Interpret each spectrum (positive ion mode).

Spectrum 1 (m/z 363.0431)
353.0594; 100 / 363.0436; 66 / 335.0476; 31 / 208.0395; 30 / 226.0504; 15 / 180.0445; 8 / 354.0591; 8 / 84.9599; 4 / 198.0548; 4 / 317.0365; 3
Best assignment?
No annotation. Observed at 2.3 min.

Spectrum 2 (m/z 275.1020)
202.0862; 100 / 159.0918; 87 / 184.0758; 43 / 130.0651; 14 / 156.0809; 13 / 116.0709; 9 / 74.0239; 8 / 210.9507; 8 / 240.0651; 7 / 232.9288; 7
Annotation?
C14H15N2O4+ fits the precursor and fragments; [M+H]+ of C14H14N2O4. Structure not assigned. Observed at 2.4 min.
Peaks:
74.0239 = C2H4NO2+
116.0709 = C5H10NO2+
130.0651 = C9H8N+
156.0809 = C11H10N+
159.0918 = C10H11N2+
184.0758 = C12H10NO+
202.0862 = C12H12NO2+
240.0651 = C14H10NO3+

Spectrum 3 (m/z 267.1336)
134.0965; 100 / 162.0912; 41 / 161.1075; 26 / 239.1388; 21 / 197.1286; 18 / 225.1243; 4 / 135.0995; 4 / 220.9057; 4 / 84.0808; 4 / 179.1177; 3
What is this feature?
C13H19N2O4+; most likely C13H18N2O4 as [M+H]+. No structure assigned. Likely class: Carboxylic acids and derivatives. Estimated probability 0.91. Observed at 3.0 min.
Peaks:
134.0965 = C9H12N+
161.1075 = C10H13N2+
162.0912 = C10H12NO+
197.1286 = C10H17N2O2+
225.1243 = C11H17N2O3+
239.1388 = C12H19N2O3+
Candidates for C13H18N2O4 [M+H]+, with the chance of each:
0.19 CC(=O)NC(CCCCn1cccc1C=O)C(=O)O (in silico)
0.81 something else

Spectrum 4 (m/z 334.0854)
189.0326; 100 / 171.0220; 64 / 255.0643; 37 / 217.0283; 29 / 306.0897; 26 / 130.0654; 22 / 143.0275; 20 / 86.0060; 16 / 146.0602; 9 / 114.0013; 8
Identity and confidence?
Ion formula probably C15H16N3O4S+. Estimated probability 0.67. Observed at 3.1 min.
Peaks:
86.0060 = C3H4NS+
114.0013 = C4H4NOS+
130.0654 = C9H8N+
143.0275 = C5H7N2OS+
146.0602 = C9H8NO+
217.0283 = C7H9N2O4S+
306.0897 = C14H16N3O3S+

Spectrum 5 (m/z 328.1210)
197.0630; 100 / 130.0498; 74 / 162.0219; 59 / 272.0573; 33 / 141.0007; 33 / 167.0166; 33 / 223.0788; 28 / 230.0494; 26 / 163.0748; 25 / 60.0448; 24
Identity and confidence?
C15H22NO5S+; most likely C15H21NO5S as [M+H]+. No structure assigned. Estimated probability 0.99. Observed at 3.4 min.
Peaks:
60.0448 = C2H6NO+
130.0498 = C5H8NO3+
141.0007 = C6H5O2S+
162.0219 = C5H8NO3S+
163.0748 = C10H11O2+
167.0166 = C8H7O2S+
197.0630 = C10H13O2S+
223.0788 = C12H15O2S+
Candidates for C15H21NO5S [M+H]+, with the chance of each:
0.09 CC(=O)NC(CSc1cc(O)c(C(C)(C)C)cc1O)C(=O)O (in silico)
0.03 CC(=O)NC(CSc1c(O)ccc(O)c1C(C)(C)C)C(=O)O (in silico)
0.88 something else

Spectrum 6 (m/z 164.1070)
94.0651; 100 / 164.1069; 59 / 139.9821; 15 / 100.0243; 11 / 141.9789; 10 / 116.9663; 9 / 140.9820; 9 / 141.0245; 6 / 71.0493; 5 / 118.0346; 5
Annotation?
C10H14NO+; most likely C10H13NO as [M+H]+. No structure assigned. Estimated probability 0.96. Observed at 3.7 min.
Peaks:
71.0493 = C4H7O+
94.0651 = C6H8N+
164.1069 = C10H14NO+ (precursor)
Candidates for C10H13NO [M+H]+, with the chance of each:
0.43 N-phenylbutanamide, CCCC(=O)Nc1ccccc1
0.03 2-methyl-N-phenylpropanamide, CC(C)C(=O)Nc1ccccc1
0.54 something else

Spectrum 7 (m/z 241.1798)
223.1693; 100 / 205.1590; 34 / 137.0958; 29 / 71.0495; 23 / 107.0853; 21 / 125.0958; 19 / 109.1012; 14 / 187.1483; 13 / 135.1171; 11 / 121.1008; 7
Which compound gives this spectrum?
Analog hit: FA 18:2;O | [M+H]+ | delta -56.0626 | -C4H8. That gives C14H24O3 ([M+H]+). The formula is firmer than the structure. Observed at 3.8 min.
Peaks:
71.0495 = C4H7O+
107.0853 = C8H11+
109.1012 = C8H13+
121.1008 = C9H13+
125.0958 = C8H13O+
135.1171 = C10H15+
187.1483 = C14H19+
205.1590 = C14H21O+
223.1693 = C14H23O2+

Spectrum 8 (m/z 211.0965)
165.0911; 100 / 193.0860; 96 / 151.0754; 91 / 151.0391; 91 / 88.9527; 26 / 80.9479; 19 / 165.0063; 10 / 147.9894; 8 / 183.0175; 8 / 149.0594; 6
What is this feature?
C11H15O4+; most likely C11H14O4 as [M+H]+. No structure assigned. Likely class: Phenylpropanoic acids. Estimated probability 0.99. Observed at 3.9 min.
Peaks:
149.0594 = C9H9O2+
151.0391 = C8H7O3+
151.0754 = C9H11O2+
165.0911 = C10H13O2+
193.0860 = C11H13O3+
Candidates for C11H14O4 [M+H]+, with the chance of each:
0.30 COc1ccc(CCC(=O)O)cc1OC
0.08 3-(3,5-dimethoxyphenyl)propanoic acid, COc1cc(CCC(=O)O)cc(OC)c1
0.62 something else

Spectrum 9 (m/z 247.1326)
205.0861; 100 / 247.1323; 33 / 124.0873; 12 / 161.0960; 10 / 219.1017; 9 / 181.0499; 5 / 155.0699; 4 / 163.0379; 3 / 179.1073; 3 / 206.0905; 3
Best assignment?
The ion is C15H19O3+. Estimated probability 1.00. Observed at 3.9 min.
Peaks:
155.0699 = C8H11O3+
161.0960 = C11H13O+
205.0861 = C12H13O3+
219.1017 = C13H15O3+
247.1323 = C15H19O3+ (precursor)

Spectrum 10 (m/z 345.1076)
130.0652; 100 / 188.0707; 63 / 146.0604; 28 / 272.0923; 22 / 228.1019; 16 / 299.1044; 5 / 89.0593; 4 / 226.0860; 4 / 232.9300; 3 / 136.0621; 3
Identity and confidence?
C17H17N2O6+; most likely C17H16N2O6 as [M+H]+. No structure assigned. Estimated probability 0.95. Observed at 3.9 min.
Peaks:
130.0652 = C9H8N+
146.0604 = C9H8NO+
188.0707 = C11H10NO2+
228.1019 = C14H14NO2+
272.0923 = C15H14NO4+

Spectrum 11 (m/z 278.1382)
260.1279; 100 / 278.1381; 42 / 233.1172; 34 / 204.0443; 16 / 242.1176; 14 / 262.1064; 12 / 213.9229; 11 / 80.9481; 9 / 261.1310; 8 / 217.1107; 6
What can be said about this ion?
Ion formula probably C15H20NO4+. Estimated probability 0.62. Observed at 4.1 min.
Peaks:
233.1172 = C14H17O3+
242.1176 = C15H16NO2+
260.1279 = C15H18NO3+
262.1064 = C14H16NO4+
278.1381 = C15H20NO4+ (precursor)

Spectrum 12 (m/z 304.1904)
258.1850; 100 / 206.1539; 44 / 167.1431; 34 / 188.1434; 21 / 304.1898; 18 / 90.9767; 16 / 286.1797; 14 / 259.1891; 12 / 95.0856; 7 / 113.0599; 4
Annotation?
The ion is C18H26NO3+. Estimated probability 0.98. Observed at 5.1 min.
Peaks:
95.0856 = C7H11+
113.0599 = C6H9O2+
167.1431 = C11H19O+
188.1434 = C13H18N+
206.1539 = C13H20NO+
258.1850 = C17H24NO+
286.1797 = C18H24NO2+
304.1898 = C18H26NO3+ (precursor)

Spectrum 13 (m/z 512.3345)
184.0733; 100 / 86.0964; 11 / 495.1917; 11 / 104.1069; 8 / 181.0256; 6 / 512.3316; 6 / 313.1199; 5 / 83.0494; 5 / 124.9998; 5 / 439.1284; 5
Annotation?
C24H51NO8P+; most likely C24H50NO8P as [M+H]+. No structure assigned. Likely class: Glycerophospholipids. Estimated probability 0.80. Observed at 5.7 min.
Peaks:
83.0494 = C5H7O+
86.0964 = C5H12N+
104.1069 = C5H14NO+
124.9998 = C2H6O4P+
181.0256 = C5H10O5P+
184.0733 = C5H15NO4P+
512.3316 = C24H51NO8P+ (precursor)
Candidates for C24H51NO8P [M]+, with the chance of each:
0.05 CCCCCCCCCCCCCCCC(=O)OC(COO)COP(=O)(O)OCC[N+](C)(C)C
0.95 something else

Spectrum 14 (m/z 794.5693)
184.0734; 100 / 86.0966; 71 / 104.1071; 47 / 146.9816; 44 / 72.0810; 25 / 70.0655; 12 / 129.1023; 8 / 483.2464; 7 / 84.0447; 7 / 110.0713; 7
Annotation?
Ion formula probably C45H81NO8P+. Observed at 6.0 min.
Peaks:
70.0655 = C4H8N+
72.0810 = C4H10N+
84.0447 = C4H6NO+
86.0966 = C5H12N+
104.1071 = C5H14NO+
184.0734 = C5H15NO4P+

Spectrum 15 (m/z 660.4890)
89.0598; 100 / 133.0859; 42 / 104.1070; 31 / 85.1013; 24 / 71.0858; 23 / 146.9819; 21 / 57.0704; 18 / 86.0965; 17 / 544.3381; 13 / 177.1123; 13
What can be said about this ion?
The ion is C32H70NO12+. Likely class: Organooxygen compounds. Estimated probability 1.00. Observed at 6.3 min.
Peaks:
57.0704 = C4H9+
71.0858 = C5H11+
85.1013 = C6H13+
89.0598 = C4H9O2+
133.0859 = C6H13O3+
177.1123 = C8H17O4+

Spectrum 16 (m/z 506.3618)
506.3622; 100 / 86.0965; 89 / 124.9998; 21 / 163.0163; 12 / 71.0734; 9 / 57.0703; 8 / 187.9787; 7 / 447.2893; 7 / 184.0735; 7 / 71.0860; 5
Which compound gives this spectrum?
The ion is C26H53NO6P+. Likely class: Glycerophospholipids. Possibly formed in the source. Estimated probability 1.00. Observed at 6.8 min.
Peaks:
57.0703 = C4H9+
71.0860 = C5H11+
86.0965 = C5H12N+
124.9998 = C2H6O4P+
163.0163 = C5H8O4P+
184.0735 = C5H15NO4P+
506.3622 = C26H53NO6P+ (precursor)

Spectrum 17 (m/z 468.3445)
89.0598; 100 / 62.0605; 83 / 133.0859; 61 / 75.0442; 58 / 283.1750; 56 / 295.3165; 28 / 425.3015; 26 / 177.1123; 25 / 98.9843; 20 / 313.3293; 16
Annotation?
The ion is C23H51NO6P+. Likely class: Glycerophospholipids. Possibly formed in the source. Estimated probability 1.00. Observed at 7.0 min.
Peaks:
62.0605 = C2H8NO+
75.0442 = C3H7O2+
98.9843 = H4O4P+
425.3015 = C21H46O6P+

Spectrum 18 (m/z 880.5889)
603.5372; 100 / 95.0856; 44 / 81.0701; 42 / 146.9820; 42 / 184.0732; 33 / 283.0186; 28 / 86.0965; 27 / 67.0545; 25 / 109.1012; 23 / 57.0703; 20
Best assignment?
The ion is C45H87NO13P+. Estimated probability 0.98. Observed at 7.1 min.
Peaks:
57.0703 = C4H9+
67.0545 = C5H7+
81.0701 = C6H9+
95.0856 = C7H11+
109.1012 = C8H13+
184.0732 = C5H15NO4P+

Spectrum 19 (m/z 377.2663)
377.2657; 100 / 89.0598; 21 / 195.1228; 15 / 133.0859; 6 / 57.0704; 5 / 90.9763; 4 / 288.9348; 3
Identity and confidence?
The ion is C21H38NaO4+. This ion alone may not settle the call. Estimated probability 0.97. Observed at 7.5 min.
Peaks:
57.0704 = C4H9+
377.2657 = C21H38NaO4+ (precursor)

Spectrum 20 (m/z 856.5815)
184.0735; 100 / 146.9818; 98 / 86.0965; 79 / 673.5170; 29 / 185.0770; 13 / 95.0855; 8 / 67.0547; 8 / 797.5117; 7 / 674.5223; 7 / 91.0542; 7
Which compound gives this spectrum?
The ion is C48H84NNaO8P+. Likely class: Glycerophospholipids. Estimated probability 0.92. Observed at 7.6 min.
Peaks:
67.0547 = C5H7+
86.0965 = C5H12N+
91.0542 = C7H7+
95.0855 = C7H11+
146.9818 = C2H5NaO4P+
797.5117 = C45H75NaO8P+

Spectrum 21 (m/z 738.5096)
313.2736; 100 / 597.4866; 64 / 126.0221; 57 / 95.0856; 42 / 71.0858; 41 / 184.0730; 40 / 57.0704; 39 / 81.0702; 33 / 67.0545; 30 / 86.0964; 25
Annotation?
The ion is C41H73NO8P+. Likely class: Glycerophospholipids. Estimated probability 1.00. Observed at 7.6 min.
Peaks:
57.0704 = C4H9+
67.0545 = C5H7+
71.0858 = C5H11+
81.0702 = C6H9+
86.0964 = C5H12N+
95.0856 = C7H11+
184.0730 = C5H15NO4P+
313.2736 = C19H37O3+

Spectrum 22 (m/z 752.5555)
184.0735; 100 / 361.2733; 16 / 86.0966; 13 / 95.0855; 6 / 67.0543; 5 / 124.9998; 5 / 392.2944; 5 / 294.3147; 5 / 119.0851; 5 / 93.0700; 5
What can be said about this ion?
The ion is C43H79NO7P+. Likely class: Glycerophospholipids. Estimated probability 0.95. Observed at 8.0 min.
Peaks:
67.0543 = C5H7+
86.0966 = C5H12N+
93.0700 = C7H9+
95.0855 = C7H11+
119.0851 = C9H11+
124.9998 = C2H6O4P+
184.0735 = C5H15NO4P+
294.3147 = C20H40N+
361.2733 = C23H37O3+
392.2944 = C27H38NO+

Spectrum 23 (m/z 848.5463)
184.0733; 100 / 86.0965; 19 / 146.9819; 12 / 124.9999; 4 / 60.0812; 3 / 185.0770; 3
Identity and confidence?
No annotation. Observed at 8.3 min.

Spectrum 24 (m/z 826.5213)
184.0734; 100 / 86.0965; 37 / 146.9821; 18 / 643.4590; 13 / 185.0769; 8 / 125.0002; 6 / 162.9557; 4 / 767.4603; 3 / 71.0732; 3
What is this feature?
The ion is C42H78NNaO11P+. Likely class: Glycerophospholipids. Estimated probability 0.93. Observed at 8.4 min.
Peaks:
86.0965 = C5H12N+
146.9821 = C2H5NaO4P+
